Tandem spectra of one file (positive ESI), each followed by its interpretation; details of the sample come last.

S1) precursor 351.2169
93.0699 49 C7H9+
95.0492 40 C6H7O+
99.0441 100 C5H7O2+
107.0856 48 C8H11+
109.0649 72 C7H9O+
123.0805 67
135.0804 44
149.0961 48
151.1118 49 C10H15O+
165.0911 58 C10H13O2+
183.1018 66 C10H15O3+
315.1957 85 C20H27O3+ (2 H2O lost)
333.1695 45
333.2064 56 C20H29O4+ (H2O lost)
Result: The ion is C20H31O5+. Estimated probability 1.00. Elutes at 411 s.

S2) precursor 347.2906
81.0700 2
96.0808 1
98.0964 13 C6H12N+
99.0440 1
114.0914 3
116.1070 5 C6H14NO+
138.1277 2
156.1384 22 C9H18NO+
174.1489 100 C9H20NO2+
193.1224 1
214.1802 44 C12H24NO2+
347.2906 16 C18H39N2O4+ precursor
Result: The ion is C18H39N2O4+. Estimated probability 0.92. Elutes at 418 s.

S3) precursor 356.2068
95.0492 28 C6H7O+
99.0441 22 C5H7O2+
123.0805 24
139.0754 40 C8H11O2+
147.0804 24 C10H11O+
149.0962 26
157.0861 23 C8H13O3+
165.0911 79 C10H13O2+
167.1068 56 C10H15O2+
183.1017 50 C10H15O3+
285.1489 29 C18H21O3+ (H9NO3 lost)
303.1593 70 C18H23O4+ (2 H2O + NH3 lost)
321.1701 100 C18H25O5+ (H2O + NH3 lost)
339.1805 64 C18H27O6+ (NH3 lost)
Result: C18H30NO6+; most likely C18H26O6 as [M+NH4]+. No structure assigned. Estimated probability 0.97. Elutes at 421 s.

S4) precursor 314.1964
95.0856 48 C7H11+
99.0441 24 C5H7O2+
111.0805 30 C7H11O+
125.0598 37 C7H9O2+
139.0754 22 C8H11O2+
141.0910 28 C8H13O2+
167.1068 26 C10H15O2+
179.1068 25 C11H15O2+
233.1538 25 C15H21O2+ (CH7NO3 lost)
239.1279 35 C13H19O4+ (C3H9NO lost)
251.1644 32 C15H23O3+ (CH5NO2 lost)
261.1488 94 C16H21O3+ (2 H2O + NH3 lost)
279.1593 100 C16H23O4+ (H2O + NH3 lost)
297.1696 62 C16H25O5+ (NH3 lost)
Result: C16H28NO5+; most likely C16H24O5 as [M+NH4]+. No structure assigned. Estimated probability 0.99. Elutes at 422 s.
Ranked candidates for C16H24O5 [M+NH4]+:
CCC1CC2CC(=O)OC3OC4(C)CCC(C1C)C23OO4 0.06
hexadecane-2,5,8,11,14-pentone, CCC(=O)CCC(=O)CCC(=O)CCC(=O)CCC(C)=O 0.06
10-(3,6-dioxoheptyl)oxecane-2,7-dione, CC(=O)CCC(=O)CCC1CCC(=O)CCCCC(=O)O1 0.04
CCCC12CCC3C(C)CCC4CC(=O)OC(O1)C43OO2 0.04
other 0.80

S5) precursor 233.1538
99.0441 34 C5H7O2+
107.0855 34 C8H11+
109.0648 24 C7H9O+
123.0805 71
131.0856 26 C10H11+
133.1012 34
145.1012 36 C11H13+ (C4H8O2 lost)
151.1118 38 C10H15O+ (C5H6O lost)
157.1013 34 C12H13+ (C3H8O2 lost)
173.1326 63 C13H17+ (C2H4O2 lost)
175.1118 77 C12H15O+ (C3H6O lost)
191.1430 46 C13H19O+ (C2H2O lost)
215.1431 57 C15H19O+ (H2O lost)
233.1536 100 C15H21O2+ precursor
Result: The ion is C15H21O2+. Estimated probability 1.00. Elutes at 413 s.

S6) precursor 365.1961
99.0441 92 C5H7O2+
109.0649 55 C7H9O+
123.0805 45
135.0805 40
156.1384 38
165.0912 70 C10H13O2+
183.1019 52 C10H15O3+
189.0912 50 C12H13O2+
205.1226 37 C13H17O2+
232.1524 50
249.1484 37 C15H21O3+
329.1749 52 C20H25O4+ (2 H2O lost)
347.1857 100 C20H27O5+ (H2O lost)
365.1950 61 C20H29O6+ precursor
Result: The ion is C20H29O6+. Estimated probability 0.99. Elutes at 422 s.

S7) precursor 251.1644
93.0699 39 C7H9+
99.0441 89 C5H7O2+
107.0855 35 C8H11+
109.0648 76 C7H9O+
123.0804 53
125.0597 39 C7H9O2+
133.1012 49
145.1012 40 C11H13+
173.1326 52 C13H17+ (C2H6O3 lost)
175.1118 76 C12H15O+ (C3H8O2 lost)
191.1430 74 C13H19O+ (C2H4O2 lost)
215.1431 67 C15H19O+ (2 H2O lost)
233.1537 100 C15H21O2+ (H2O lost)
251.1643 74 C15H23O3+ precursor
Result: The ion is C15H23O3+. Estimated probability 1.00. Elutes at 419 s.

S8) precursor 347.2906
81.0700 2
96.0807 2
98.0964 14 C6H12N+
114.0913 4 C6H12NO+
116.1070 5 C6H14NO+
138.1276 2
156.1383 28 C9H18NO+
174.1488 100 C9H20NO2+
214.1800 48 C12H24NO2+
347.2904 15 C18H39N2O4+ precursor
Result: The ion is C18H39N2O4+. Estimated probability 0.92. Elutes at 413 s.

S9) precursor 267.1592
93.0699 15 C7H9+
99.0441 81 C5H7O2+
109.0648 12 C7H9O+
123.0804 15
125.0597 13 C7H9O2+
153.0910 11 C9H13O2+
165.0911 44 C10H13O2+
171.1168 15 C13H15+ (C2H8O4 lost)
173.0962 22 C12H13O+ (C3H10O3 lost)
183.1016 100 C10H15O3+ (C5H8O lost)
189.1274 22 C13H17O+ (C2H6O3 lost)
191.1066 29 C12H15O2+ (C3H8O2 lost)
231.1381 23 C15H19O2+ (2 H2O lost)
249.1491 23 C15H21O3+ (H2O lost)
Result: The ion is C15H23O4+. Estimated probability 1.00. Elutes at 413 s.

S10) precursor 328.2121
95.0491 13 C6H7O+
99.0440 14 C5H7O2+
105.0699 11 C8H9+
109.0648 9 C7H9O+
119.0855 100 C9H11+
123.0804 18
147.0804 47 C10H11O+
165.0910 28 C10H13O2+
166.0989 50 C10H14O2+•
167.1067 9 C10H15O2+
183.1016 14 C10H15O3+
275.1640 12 C17H23O3+ (2 H2O + NH3 lost)
293.1743 16 C17H25O4+ (H2O + NH3 lost)
311.1852 8 C17H27O5+ (NH3 lost)
Result: The ion is C17H30NO5+. Estimated probability 0.99. Elutes at 411 s.

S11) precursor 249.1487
99.0441 55 C5H7O2+
109.0649 35 C7H9O+
145.1012 28 C11H13+
149.0962 36
151.0755 28 C9H11O2+ (C6H10O lost)
173.0963 30 C12H13O+ (C3H8O2 lost)
189.0911 30 C12H13O2+ (C3H8O lost)
189.1275 45 C13H17O+ (C2H4O2 lost)
191.1067 29 C12H15O2+ (C3H6O lost)
203.1432 23 C14H19O+ (CH2O2 lost)
213.1277 28 C15H17O+ (2 H2O lost)
231.1025 27
231.1380 77 C15H19O2+ (H2O lost)
249.1487 100 C15H21O3+ precursor
Result: The ion is C15H21O3+. Estimated probability 1.00. Elutes at 423 s.

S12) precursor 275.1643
93.0700 47 C7H9+
109.0649 93 C7H9O+
123.0805 50
133.1013 37
135.0805 37
157.1013 33 C12H13+
165.0912 34 C10H13O2+
175.1119 70 C12H15O+
199.1119 46 C14H15O+ (C3H8O2 lost)
215.1073 40 C14H15O2+ (C3H8O lost)
215.1430 50 C15H19O+ (C2H4O2 lost)
217.1225 63 C14H17O2+ (C3H6O lost)
257.1539 48 C17H21O2+ (H2O lost)
275.1645 100 C17H23O3+ precursor
Result: The ion is C17H23O3+. Estimated probability 1.00. Elutes at 419 s.

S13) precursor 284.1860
93.0699 12 C7H9+
99.0440 45 C5H7O2+
121.1011 10
133.1011 10
151.1118 11 C10H15O+
165.0910 29 C10H13O2+
173.0961 18 C12H13O+
183.1016 100 C10H15O3+
189.1273 13 C13H17O+ (C2H9NO3 lost)
191.1066 15 C12H15O2+ (C3H11NO2 lost)
213.1274 10 C15H17O+ (H9NO3 lost)
231.1380 29 C15H19O2+ (2 H2O + NH3 lost)
249.1485 42 C15H21O3+ (H2O + NH3 lost)
267.1591 30 C15H23O4+ (NH3 lost)
Result: C15H26NO4+; most likely C15H22O4 as [M+NH4]+. No structure assigned. Estimated probability 0.98. Elutes at 410 s.

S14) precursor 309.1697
95.0855 48 C7H11+
97.0649 57 C6H9O+
99.0441 88 C5H7O2+
107.0856 58 C8H11+
109.0649 70 C7H9O+
111.0805 51 C7H11O+
123.0805 68
135.0804 53
139.0754 46 C8H11O2+
145.1012 42 C11H13+
153.0911 48 C9H13O2+
273.1487 59 C17H21O3+ (2 H2O lost)
291.1593 100 C17H23O4+ (H2O lost)
309.1690 66 C17H25O5+ precursor
Result: The ion is C17H25O5+. Estimated probability 1.00. Elutes at 417 s.

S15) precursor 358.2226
99.0441 48 C5H7O2+
107.0856 25 C8H11+
109.0649 19 C7H9O+
111.0805 18 C7H11O+
121.1012 12
123.0805 11
125.0961 11 C8H13O+
139.0754 18 C8H11O2+
149.0962 85
153.0911 17 C9H13O2+
157.0862 18 C8H13O3+
167.1068 100 C10H15O2+
305.1751 28 C18H25O4+ (2 H2O + NH3 lost)
323.1854 35 C18H27O5+ (H2O + NH3 lost)
Result: C18H32NO6+; most likely C18H28O6 as [M+NH4]+. No structure assigned. Estimated probability 0.99. Elutes at 421 s.

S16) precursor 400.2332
99.0441 64 C5H7O2+
109.0648 22 C7H9O+
121.1012 18
123.0804 24
165.0910 45 C10H13O2+
167.1067 25 C10H15O2+
183.1016 80 C10H15O3+
191.1066 18 C12H15O2+
209.1172 72 C12H17O3+
249.1486 49 C15H21O3+
267.1592 100 C15H23O4+
329.1752 19 C20H25O4+ (H9NO3 lost)
347.1854 51 C20H27O5+ (2 H2O + NH3 lost)
365.1963 43 C20H29O6+ (H2O + NH3 lost)
Result: C20H34NO7+; most likely C20H30O7 as [M+NH4]+. No structure assigned. Estimated probability 0.99. Elutes at 414 s.

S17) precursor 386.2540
99.0441 54 C5H7O2+
109.0648 28 C7H9O+
123.0804 29
125.0597 28 C7H9O2+
151.1118 25 C10H15O+
165.0911 30 C10H13O2+
167.1068 27 C10H15O2+
183.1017 57 C10H15O3+
209.1171 42 C12H17O3+
315.1960 46 C20H27O3+ (H9NO3 lost)
333.1694 27
333.2067 100 C20H29O4+ (2 H2O + NH3 lost)
351.1797 43
351.2175 53 C20H31O5+ (H2O + NH3 lost)
Result: C20H36NO6+; most likely C20H32O6 as [M+NH4]+. No structure assigned. Estimated probability 0.99. Elutes at 414 s.

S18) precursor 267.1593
99.0441 100 C5H7O2+
109.0648 22 C7H9O+
125.0961 19 C8H13O+
145.1012 19 C11H13+
149.0962 21
171.1169 18 C13H15+ (C2H8O4 lost)
173.0962 28 C12H13O+ (C3H10O3 lost)
189.1274 28 C13H17O+ (C2H6O3 lost)
191.1066 41 C12H15O2+ (C3H8O2 lost)
207.0841 21
207.1380 23 C13H19O2+ (C2H4O2 lost)
209.1172 31 C12H17O3+ (C3H6O lost)
231.1382 43 C15H19O2+ (2 H2O lost)
249.1492 48 C15H21O3+ (H2O lost)
Result: The ion is C15H23O4+. Estimated probability 1.00. Elutes at 419 s.

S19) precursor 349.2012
85.0649 36 C5H9O+
99.0441 100 C5H7O2+
107.0855 38 C8H11+
109.0648 42 C7H9O+
123.0804 39
145.1012 42 C11H13+
149.0962 34
165.0911 52 C10H13O2+
183.1019 68 C10H15O3+
187.1118 33 C13H15O+
230.1574 35
313.1796 38 C20H25O3+ (2 H2O lost)
331.1902 60 C20H27O4+ (H2O lost)
349.2001 52 C20H29O5+ precursor
Result: The ion is C20H29O5+. Estimated probability 0.99. Elutes at 422 s.

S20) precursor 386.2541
99.0441 47 C5H7O2+
107.0855 19 C8H11+
109.0648 22 C7H9O+
123.0804 19
133.1012 22
135.0804 19
151.1117 30 C10H15O+
165.0910 18 C10H13O2+
167.1067 20 C10H15O2+
183.1017 34 C10H15O3+
315.1949 54 C20H27O3+ (H9NO3 lost)
333.2056 100 C20H29O4+ (2 H2O + NH3 lost)
351.1788 29
351.2166 55 C20H31O5+ (H2O + NH3 lost)
Result: C20H36NO6+; most likely C20H32O6 as [M+NH4]+. No structure assigned. Estimated probability 0.98. Elutes at 421 s.

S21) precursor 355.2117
93.0699 25 C7H9+
99.0441 27 C5H7O2+
111.0805 25 C7H11O+
123.0805 26
125.0598 27 C7H9O2+
133.1012 28
165.0911 44 C10H13O2+
175.1118 28 C12H15O+
183.1017 100 C10H15O3+
193.1223 24 C12H17O2+
283.1693 28 C19H23O2+ (H8O4 lost)
301.1799 45 C19H25O3+ (3 H2O lost)
319.1904 52 C19H27O4+ (2 H2O lost)
337.2010 44 C19H29O5+ (H2O lost)
Result: The ion is C19H31O6+. Estimated probability 0.97. Elutes at 415 s.

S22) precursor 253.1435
85.0649 47 C5H9O+
107.0855 83 C8H11+
109.0649 49 C7H9O+
125.0961 82 C8H13O+
143.1067 60 C8H15O2+
147.1169 53 C11H15+
175.1119 58 C12H15O+ (C2H6O3 lost)
189.1275 48 C13H17O+ (CH2O2 + H2O lost)
199.1118 91 C14H15O+ (3 H2O lost)
209.1173 59 C12H17O3+ (C2H4O lost)
217.1227 100 C14H17O2+ (2 H2O lost)
217.1581 56
235.1332 90 C14H19O3+ (H2O lost)
235.1696 55
Result: The ion is C14H21O4+. Estimated probability 1.00. Elutes at 418 s.

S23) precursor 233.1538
105.0699 27 C8H9+
109.0649 28 C7H9O+
123.0805 33
133.1012 24
145.1013 27 C11H13+ (C4H8O2 lost)
151.1118 28 C10H15O+ (C5H6O lost)
157.1013 24 C12H13+ (C3H8O2 lost)
173.0964 22 C12H13O+ (C3H8O lost)
173.1326 50 C13H17+ (C2H4O2 lost)
175.1119 64 C12H15O+ (C3H6O lost)
191.1431 37 C13H19O+ (C2H2O lost)
197.1326 31 C15H17+ (2 H2O lost)
215.1432 64 C15H19O+ (H2O lost)
233.1537 100 C15H21O2+ precursor
Result: The ion is C15H21O2+. Estimated probability 1.00. Elutes at 420 s.

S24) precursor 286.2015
99.0439 23 C5H7O2+
101.0596 19 C5H9O2+
107.0854 19 C8H11+
109.0647 11 C7H9O+
123.1166 14 C9H15+
151.1116 12 C10H15O+
173.1324 25 C13H17+
175.1116 20 C12H15O+
191.1428 35 C13H19O+ (C2H9NO3 lost)
197.1322 30 C15H17+ (H11NO4 lost)
215.1429 41 C15H19O+ (H9NO3 lost)
233.1534 84 C15H21O2+ (2 H2O + NH3 lost)
251.1640 100 C15H23O3+ (H2O + NH3 lost)
269.1745 37 C15H25O4+ (NH3 lost)
Result: C15H28NO4+; most likely C15H24O4 as [M+NH4]+. No structure assigned. Estimated probability 0.98. Elutes at 423 s.

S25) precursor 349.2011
85.0649 43 C5H9O+
99.0441 100 C5H7O2+
109.0649 46 C7H9O+
145.1012 72 C11H13+
165.0911 44 C10H13O2+
174.1490 85
175.1524 95
176.1544 76
183.1019 42 C10H15O3+
215.1837 43
216.1862 51
249.1484 100 C15H21O3+
331.1896 59 C20H27O4+ (H2O lost)
349.1996 69 C20H29O5+ precursor
Result: The ion is C20H29O5+. Estimated probability 1.00. Elutes at 416 s.

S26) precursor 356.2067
99.0441 24 C5H7O2+
125.0597 32 C7H9O2+
139.0753 21 C8H11O2+
149.0962 31
165.0911 33 C10H13O2+
167.1067 49 C10H15O2+
172.1332 21 C9H18NO2+
174.1853 23 C10H24NO+
183.1017 45 C10H15O3+
279.1592 38 C16H23O4+ (C2H7NO2 lost)
285.1490 34 C18H21O3+ (H9NO3 lost)
303.1593 66 C18H23O4+ (2 H2O + NH3 lost)
321.1701 100 C18H25O5+ (H2O + NH3 lost)
339.1805 54 C18H27O6+ (NH3 lost)
Result: The ion is C18H30NO6+. Estimated probability 1.00. Elutes at 415 s.

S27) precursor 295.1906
95.0855 12 C7H11+
99.0441 12 C5H7O2+
107.0855 12 C8H11+
109.0648 35 C7H9O+
123.0805 10
125.0961 53 C8H13O+
141.0910 10 C8H13O2+
149.0961 8
159.1169 10 C12H15+
167.1067 100 C10H15O2+
201.1274 9 C14H17O+ (C3H10O3 lost)
259.1694 10 C17H23O2+ (2 H2O lost)
277.1439 10
277.1799 12 C17H25O3+ (H2O lost)
Result: C17H27O4+; most likely C17H26O4 as [M+H]+. No structure assigned. Estimated probability 0.85. Elutes at 414 s.

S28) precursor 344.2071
99.0441 25 C5H7O2+
111.0805 21 C7H11O+
123.0804 26
135.0805 24
153.0910 17 C9H13O2+
165.0911 21 C10H13O2+
167.1067 24 C10H15O2+
183.1016 100 C10H15O3+
193.1224 19 C12H17O2+
267.1592 22 C15H23O4+ (C2H7NO2 lost)
273.1488 32 C17H21O3+ (H9NO3 lost)
291.1592 32 C17H23O4+ (2 H2O + NH3 lost)
309.1696 33 C17H25O5+ (H2O + NH3 lost)
327.1805 71 C17H27O6+ (NH3 lost)
Result: C17H30NO6+; most likely C17H26O6 as [M+NH4]+. No structure assigned. Estimated probability 0.95. Elutes at 420 s.

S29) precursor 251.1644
93.0699 10 C7H9+
99.0440 100 C5H7O2+
107.0855 11 C8H11+
109.0648 28 C7H9O+
123.0804 26
133.1011 11
151.1117 24 C10H15O+
173.1325 10 C13H17+ (C2H6O3 lost)
175.1117 24 C12H15O+ (C3H8O2 lost)
191.1430 13 C13H19O+ (C2H4O2 lost)
193.1223 12 C12H17O2+ (C3H6O lost)
215.1430 11 C15H19O+ (2 H2O lost)
233.1536 24 C15H21O2+ (H2O lost)
251.1641 10 C15H23O3+ precursor
Result: The ion is C15H23O3+. Estimated probability 1.00. Elutes at 412 s.

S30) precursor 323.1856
93.0699 62 C7H9+
95.0855 72 C7H11+
99.0441 81 C5H7O2+
107.0856 67 C8H11+
109.0648 83 C7H9O+
111.0805 83 C7H11O+
119.0855 60 C9H11+
123.0804 73
165.0911 68 C10H13O2+
175.1119 81 C12H15O+
287.1643 80 C18H23O3+ (2 H2O lost)
305.1382 67
305.1748 100 C18H25O4+ (H2O lost)
323.1837 75 C18H27O5+ precursor
Result: The ion is C18H27O5+. Estimated probability 0.98. Elutes at 413 s.

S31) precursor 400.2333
99.0440 27 C5H7O2+
121.1011 13
123.0804 9
165.0910 15 C10H13O2+
167.1067 12 C10H15O2+
183.1016 27 C10H15O3+
191.1066 11 C12H15O2+
197.1171 10 C11H17O3+
209.1172 85 C12H17O3+
231.1380 9
249.1485 30 C15H21O3+
267.1591 100 C15H23O4+
347.1854 21 C20H27O5+ (2 H2O + NH3 lost)
365.1960 16 C20H29O6+ (H2O + NH3 lost)
Result: C20H34NO7+; most likely C20H30O7 as [M+NH4]+. No structure assigned. Estimated probability 0.99. Elutes at 421 s.

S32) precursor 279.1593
95.0855 47 C7H11+
99.0441 60 C5H7O2+
107.0855 42 C8H11+
109.0648 38 C7H9O+
119.0855 36 C9H11+
123.0804 42
133.1012 36
135.0804 44
145.1012 38 C11H13+
159.1169 40 C12H15+
185.1324 38 C14H17+ (C2H6O4 lost)
243.1385 43 C16H19O2+ (2 H2O lost)
261.1487 100 C16H21O3+ (H2O lost)
279.1612 41 C16H23O4+ precursor
Result: The ion is C16H23O4+. Estimated probability 1.00. Elutes at 423 s.

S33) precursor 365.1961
93.0700 36 C7H9+
95.0492 38 C6H7O+
99.0441 96 C5H7O2+
109.0649 75 C7H9O+
123.0805 51
135.0805 42
137.0962 33 C9H13O+
149.0962 37
165.0911 92 C10H13O2+
183.1019 55 C10H15O3+
189.0911 67 C12H13O2+
329.1754 57 C20H25O4+ (2 H2O lost)
347.1859 100 C20H27O5+ (H2O lost)
365.1951 72 C20H29O6+ precursor
Result: The ion is C20H29O6+. Estimated probability 0.99. Elutes at 412 s.

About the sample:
Source given for the study: environmental samples
Mass spectrometer: Q Exactive
Study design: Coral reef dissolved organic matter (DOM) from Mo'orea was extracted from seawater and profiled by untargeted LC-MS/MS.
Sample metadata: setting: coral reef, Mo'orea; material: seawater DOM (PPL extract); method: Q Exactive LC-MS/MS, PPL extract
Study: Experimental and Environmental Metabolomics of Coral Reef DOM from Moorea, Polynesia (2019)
